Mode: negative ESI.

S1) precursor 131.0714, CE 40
ions = [(131.071, 676, "C6H11O3- precursor"), (85.065, 999, "C5H9O- (CH2O2 lost)"), (73.029, 131, "C3H5O2- (C3H6O lost)"), (61.988, 165)]
Annotation: Ion formula C6H11O3-; adduct and structure open. Elutes at 8.4 min.

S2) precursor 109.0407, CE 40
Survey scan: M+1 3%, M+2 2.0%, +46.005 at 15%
ions = [(109.041, 422, "C5H5N2O- precursor"), (92.083, 230), (82.029, 175, "C4H4NO- (HCN lost)"), (79.030, 214, "C4H3N2- (CH2O lost)"), (67.030, 999, "C3H3N2- (C2H2O lost)"), (65.014, 151, "C3HN2- (C2H4O lost)"), (54.055, 160)]
Annotation: Ion C5H5N2O-, likely [M-H]- of C5H6N2O; structure open. Elutes at 8.4 min.
Structure candidates for C5H6N2O [M-H]-, most likely first: N-[(Z)-2-cyanoethenyl]acetamide, CC(=O)NC=CC#N (43%) | N-(1-cyanoethenyl)acetamide, C=C(C#N)NC(C)=O (8%) | not listed (49%)

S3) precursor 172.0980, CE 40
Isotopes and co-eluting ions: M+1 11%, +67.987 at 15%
ions = [(130.088, 999, "C6H12NO2- (C2H2O lost)"), (129.145, 48), (128.878, 578), (117.048, 53), (116.948, 65), (92.084, 108), (68.995, 50)]
Annotation: Ion C8H14NO3-, likely [M-H]- of C8H15NO3; structure open. Elutes at 8.4 min.
Structure candidates for C8H15NO3 [M-H]-, most likely first: N-acetyl-l-leucine, CC(=O)NC(CC(C)C)C(=O)O (17%) | N-Acetyl-allo-isoleucine, CCC(C)C(NC(C)=O)C(=O)O (8%) | N-acetyl-d-norleucine, CCCCC(NC(C)=O)C(=O)O (5%) | 6-Acetamidohexanoic acid, CC(=O)NCCCCCC(=O)O (5%) | not listed (65%)

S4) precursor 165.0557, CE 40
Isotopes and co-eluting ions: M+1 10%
ions = [(165.056, 33, "C9H9O3- precursor"), (136.932, 260), (121.030, 16), (108.937, 99), (96.969, 141), (91.872, 14), (78.958, 108), (62.000, 15), (59.013, 999, "C2H3O2-")]
Annotation: Ion formula C9H9O3-; adduct and structure open. Elutes at 8.5 min.

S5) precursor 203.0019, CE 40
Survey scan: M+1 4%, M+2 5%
ions = [(203.003, 186, "C7H7O5S- precursor"), (171.136, 14), (156.955, 15), (123.046, 999, "C7H7O2- (SO3 lost)"), (92.082, 16), (79.957, 154), (70.094, 16)]
Annotation: Ion C7H7O5S-, likely [M-H]- of C7H8O5S; structure open. Likely class: Organic sulfuric acids and derivatives. Elutes at 8.5 min.
Structure candidates for C7H8O5S [M-H]-, most likely first: [3-(hydroxymethyl)phenyl] hydrogen sulfate, O=S(=O)(O)Oc1cccc(CO)c1 (in silico) (7%) | O=S(=O)(O)Oc1ccccc1CO (in silico) (6%) | [4-(hydroxymethyl)phenyl] hydrogen sulfate, O=S(=O)(O)Oc1ccc(CO)cc1 (in silico) (3%) | not listed (84%)

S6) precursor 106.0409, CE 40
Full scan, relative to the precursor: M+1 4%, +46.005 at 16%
ions = [(106.041, 999, "C5H4N3- precursor"), (92.083, 48), (71.080, 34), (65.014, 247, "C3HN2- (C2H3N lost)"), (64.019, 52, "C4H2N- (CH2N2 lost)")]
Annotation: Ion C5H4N3-, likely [M-H]- of C5H5N3; structure open. Elutes at 8.5 min.
Structure candidates for C5H5N3 [M-H]-, most likely first: 2-(1-aminoethylidene)propanedinitrile, CC(N)=C(C#N)C#N (6%) | CC(CC#N)=NC#N (in silico) (5%) | not listed (89%)

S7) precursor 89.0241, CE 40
ions = [(89.024, 628, "C3H5O3- precursor"), (83.067, 16), (71.013, 22), (65.938, 17), (60.992, 999, "CHO3- (C2H4 lost)"), (59.013, 114, "C2H3O2- (CH2O lost)")]
Annotation: Ion C3H5O3-, likely [M-H]- of C3H6O3; structure open. Elutes at 8.6 min.
Structure candidates for C3H6O3 [M-H]-, most likely first: Lactic acid, CC(O)C(=O)O (9%) | Dihydroxyacetone, O=C(CO)CO (9%) | oxetane-2,2-diol, OC1(O)CCO1 (9%) | 3-hydroxypropionic acid, O=C(O)CCO (7%) | prop-2-ene-1,1,1-triol, C=CC(O)(O)O (6%) | not listed (60%)

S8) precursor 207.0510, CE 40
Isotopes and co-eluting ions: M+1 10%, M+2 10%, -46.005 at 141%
ions = [(120.954, 237), (110.051, 214), (94.994, 239), (83.014, 999, "C4H3O2-"), (73.029, 967, "C3H5O2-"), (59.013, 320, "C2H3O2-")]
Annotation: Ion formula C7H11O7-; adduct and structure open. Elutes at 8.6 min.

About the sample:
Source: Canis lupus familiaris
Instrument: Thermo Q Exactive Orbitrap
This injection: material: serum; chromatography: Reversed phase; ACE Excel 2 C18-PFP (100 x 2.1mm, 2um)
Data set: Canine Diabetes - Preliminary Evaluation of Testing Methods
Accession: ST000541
